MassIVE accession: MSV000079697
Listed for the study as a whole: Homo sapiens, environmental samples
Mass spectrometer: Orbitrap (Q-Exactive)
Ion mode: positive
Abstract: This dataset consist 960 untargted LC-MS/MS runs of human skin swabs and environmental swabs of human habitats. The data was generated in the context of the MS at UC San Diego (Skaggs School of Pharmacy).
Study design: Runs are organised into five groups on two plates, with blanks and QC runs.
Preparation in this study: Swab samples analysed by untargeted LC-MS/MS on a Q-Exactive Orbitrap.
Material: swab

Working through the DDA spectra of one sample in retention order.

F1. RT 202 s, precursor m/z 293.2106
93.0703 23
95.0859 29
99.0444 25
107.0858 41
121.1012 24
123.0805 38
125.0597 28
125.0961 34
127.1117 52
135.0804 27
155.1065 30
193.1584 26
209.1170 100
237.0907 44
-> Ion formula C18H29O3+; adduct and structure open.
Fragment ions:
- 93.0703 C7H9+
- 95.0859 C7H11+ loss of C11H18O3
- 99.0444 C5H7O2+ loss of C13H22O
- 107.0858 C8H11+ loss of C10H18O3
- 121.1012 C9H13+ loss of C9H16O3
- 123.0805 C8H11O+ loss of C10H18O2
- 125.0597 C7H9O2+ loss of C11H20O
- 127.1117 C8H15O+ loss of C10H14O2
- 135.0804 C9H11O+ loss of C9H18O2
- 155.1065 C9H15O2+ loss of C9H14O
- 193.1584 C13H21O+ loss of C5H8O2
- 209.1170 C12H17O3+ loss of C6H12

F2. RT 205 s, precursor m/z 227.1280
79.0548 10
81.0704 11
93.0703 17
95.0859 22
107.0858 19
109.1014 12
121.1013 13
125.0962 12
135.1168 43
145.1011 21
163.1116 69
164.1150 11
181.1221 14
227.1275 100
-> Ion formula C12H19O4+; adduct and structure open.
Fragment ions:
- 79.0548 C6H7+ loss of C6H12O4
- 81.0704 C6H9+ loss of C6H10O4
- 93.0703 C7H9+ loss of C5H10O4
- 95.0859 C7H11+ loss of C5H8O4
- 107.0858 C8H11+ loss of C4H8O4
- 109.1014 C8H13+ loss of C4H6O4
- 121.1013 C9H13+ loss of C3H6O4
- 135.1168 C10H15+ loss of C2H4O4
- 145.1011 C11H13+ loss of CH6O4
- 163.1116 C11H15O+ loss of CH2O2 + H2O
- 181.1221 C11H17O2+ loss of CH2O2
- 227.1275 precursor

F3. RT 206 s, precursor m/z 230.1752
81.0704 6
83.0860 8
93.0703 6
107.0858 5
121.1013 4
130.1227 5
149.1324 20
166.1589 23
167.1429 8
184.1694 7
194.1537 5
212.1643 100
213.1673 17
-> Likely formula C12H23NO3 ([M+H]+, ion C12H24NO3+). Likely class: Fatty Acyls.
Ranked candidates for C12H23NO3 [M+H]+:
- 21% 12-amino-12-oxododecanoic acid, NC(=O)CCCCCCCCCCC(=O)O (in silico)
- 79% other
Fragment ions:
- 81.0704 C6H9+ loss of C6H15NO3
- 83.0860 C6H11+ loss of C6H13NO3
- 93.0703 C7H9+ loss of C5H15NO3
- 107.0858 C8H11+ loss of C4H13NO3
- 121.1013 C9H13+ loss of C3H11NO3
- 130.1227 C7H16NO+ loss of C5H8O2
- 149.1324 C11H17+ loss of CH7NO3
- 166.1589 C11H20N+ loss of CH2O2 + H2O
- 167.1429 C11H19O+ loss of CH5NO2
- 184.1694 C11H22NO+ loss of CH2O2
- 194.1537 C12H20NO+ loss of 2 H2O
- 212.1643 C12H22NO2+ loss of H2O

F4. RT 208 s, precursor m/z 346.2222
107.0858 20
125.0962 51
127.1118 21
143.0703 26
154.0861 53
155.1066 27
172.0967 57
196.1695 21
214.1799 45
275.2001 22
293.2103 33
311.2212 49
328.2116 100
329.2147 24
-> Likely formula C17H31NO6 ([M+H]+, ion C17H32NO6+).
Ranked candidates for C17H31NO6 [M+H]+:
- 13% O=C(CCCO)CCCCC(O)C1CCC2C(O)C(O)C(CO)N12 (in silico)
- 87% other
Fragment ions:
- 107.0858 C8H11+
- 127.1118 C8H15O+
- 143.0703 C7H11O3+
- 154.0861 C8H12NO2+ loss of C9H20O4
- 155.1066 C9H15O2+ loss of C8H17NO4
- 172.0967 C8H14NO3+ loss of C9H18O3
- 196.1695 C12H22NO+ loss of C5H10O5
- 214.1799 C12H24NO2+ loss of C5H8O4
- 328.2116 C17H30NO5+ loss of H2O

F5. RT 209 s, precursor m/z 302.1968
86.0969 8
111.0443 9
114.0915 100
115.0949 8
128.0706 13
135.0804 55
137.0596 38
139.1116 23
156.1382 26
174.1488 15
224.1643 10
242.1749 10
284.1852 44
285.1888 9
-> Likely formula C15H27NO5 ([M+H]+, ion C15H28NO5+).
Fragment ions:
- 86.0969 C5H12N+
- 111.0443 C6H7O2+ loss of C9H21NO3
- 114.0915 C6H12NO+ loss of C9H16O4
- 128.0706 C6H10NO2+ loss of C9H18O3
- 135.0804 C9H11O+ loss of C6H17NO4
- 137.0596 C8H9O2+ loss of C7H19NO3
- 139.1116 C9H15O+ loss of C6H13NO4
- 156.1382 C9H18NO+ loss of C6H10O4
- 174.1488 C9H20NO2+ loss of C6H8O3
- 224.1643 C13H22NO2+ loss of C2H6O3
- 242.1749 C13H24NO3+ loss of C2H4O2
- 284.1852 C15H26NO4+ loss of H2O

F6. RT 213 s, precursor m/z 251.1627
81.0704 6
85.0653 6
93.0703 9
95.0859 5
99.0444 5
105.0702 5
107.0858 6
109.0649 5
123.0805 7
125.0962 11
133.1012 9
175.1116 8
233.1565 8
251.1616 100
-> Unassigned.

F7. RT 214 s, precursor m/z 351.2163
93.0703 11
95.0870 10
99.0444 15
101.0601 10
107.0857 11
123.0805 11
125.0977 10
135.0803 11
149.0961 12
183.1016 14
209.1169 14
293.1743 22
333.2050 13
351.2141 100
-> No annotation.

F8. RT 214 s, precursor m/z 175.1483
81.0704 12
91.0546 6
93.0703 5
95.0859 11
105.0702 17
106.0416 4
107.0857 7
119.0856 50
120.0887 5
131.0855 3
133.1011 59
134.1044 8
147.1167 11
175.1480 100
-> Ion formula C13H19+; adduct and structure open.
Fragment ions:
- 81.0704 C6H9+ loss of C7H10
- 91.0546 C7H7+ loss of C6H12
- 93.0703 C7H9+ loss of C6H10
- 95.0859 C7H11+ loss of C6H8
- 105.0702 C8H9+ loss of C5H10
- 107.0857 C8H11+ loss of C5H8
- 119.0856 C9H11+ loss of C4H8
- 131.0855 C10H11+ loss of C3H8
- 147.1167 C11H15+ loss of C2H4
- 175.1480 precursor

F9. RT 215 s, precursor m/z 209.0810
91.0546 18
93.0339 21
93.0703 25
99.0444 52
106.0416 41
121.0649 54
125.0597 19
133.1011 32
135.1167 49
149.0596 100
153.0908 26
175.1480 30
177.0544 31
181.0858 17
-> Ion formula C11H13O4+; adduct and structure open.
Fragment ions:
- 91.0546 C7H7+ loss of C4H6O4
- 93.0339 C6H5O+ loss of C5H8O3
- 93.0703 C7H9+ loss of C4H4O4
- 99.0444 C5H7O2+ loss of C6H6O2
- 106.0416 C7H6O+•
- 121.0649 C8H9O+ loss of C3H4O3
- 125.0597 C7H9O2+ loss of C4H4O2
- 149.0596 C9H9O2+ loss of C2H4O2
- 153.0908 C9H13O2+ loss of C2O2
- 177.0544 C10H9O3+ loss of CH4O
- 181.0858 C10H13O3+ loss of CO

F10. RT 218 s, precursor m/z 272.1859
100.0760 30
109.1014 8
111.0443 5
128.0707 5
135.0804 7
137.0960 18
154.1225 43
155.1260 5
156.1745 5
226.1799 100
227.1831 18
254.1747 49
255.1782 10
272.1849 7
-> Likely formula C14H25NO4 ([M+H]+, ion C14H26NO4+).
Fragment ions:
- 100.0760 C5H10NO+ loss of C9H16O3
- 109.1014 C8H13+ loss of C6H13NO4
- 111.0443 C6H7O2+ loss of C8H19NO2
- 128.0707 C6H10NO2+ loss of C8H16O2
- 135.0804 C9H11O+ loss of C5H15NO3
- 137.0960 C9H13O+ loss of C5H13NO3
- 154.1225 C9H16NO+ loss of C5H10O3
- 156.1745 C10H22N+ loss of C4H4O4
- 226.1799 C13H24NO2+ loss of CH2O2
- 254.1747 C14H24NO3+ loss of H2O
- 272.1849 precursor

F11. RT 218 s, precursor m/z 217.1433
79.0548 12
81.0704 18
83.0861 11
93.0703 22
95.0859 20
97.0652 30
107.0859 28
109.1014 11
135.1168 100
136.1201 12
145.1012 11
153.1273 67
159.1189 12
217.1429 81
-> Ion formula C11H21O4+; adduct and structure open. Likely class: Fatty Acyls.
Fragment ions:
- 79.0548 C6H7+ loss of C5H14O4
- 81.0704 C6H9+ loss of C5H12O4
- 83.0861 C6H11+ loss of C5H10O4
- 93.0703 C7H9+ loss of C4H12O4
- 95.0859 C7H11+ loss of C4H10O4
- 97.0652 C6H9O+ loss of C5H12O3
- 107.0859 C8H11+ loss of C3H10O4
- 109.1014 C8H13+ loss of C3H8O4
- 135.1168 C10H15+ loss of CH6O4
- 145.1012 C11H13+ loss of H8O4
- 153.1273 C10H17O+ loss of CH2O2 + H2O
- 217.1429 precursor

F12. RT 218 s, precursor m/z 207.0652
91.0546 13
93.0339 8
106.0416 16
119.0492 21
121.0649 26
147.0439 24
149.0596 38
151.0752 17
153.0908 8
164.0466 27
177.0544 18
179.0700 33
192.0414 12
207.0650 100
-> Ion formula C11H11O4+; adduct and structure open.
Fragment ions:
- 91.0546 C7H7+ loss of C4H4O4
- 93.0339 C6H5O+ loss of C5H6O3
- 106.0416 C7H6O+•
- 119.0492 C8H7O+ loss of C3H4O3
- 121.0649 C8H9O+ loss of C3H2O3
- 147.0439 C9H7O2+ loss of C2H4O2
- 149.0596 C9H9O2+ loss of C2H2O2
- 151.0752 C9H11O2+ loss of C2O2
- 164.0466 C9H8O3+•
- 177.0544 C10H9O3+ loss of CH2O
- 179.0700 C10H11O3+ loss of CO
- 192.0414 C10H8O4+•
- 207.0650 precursor
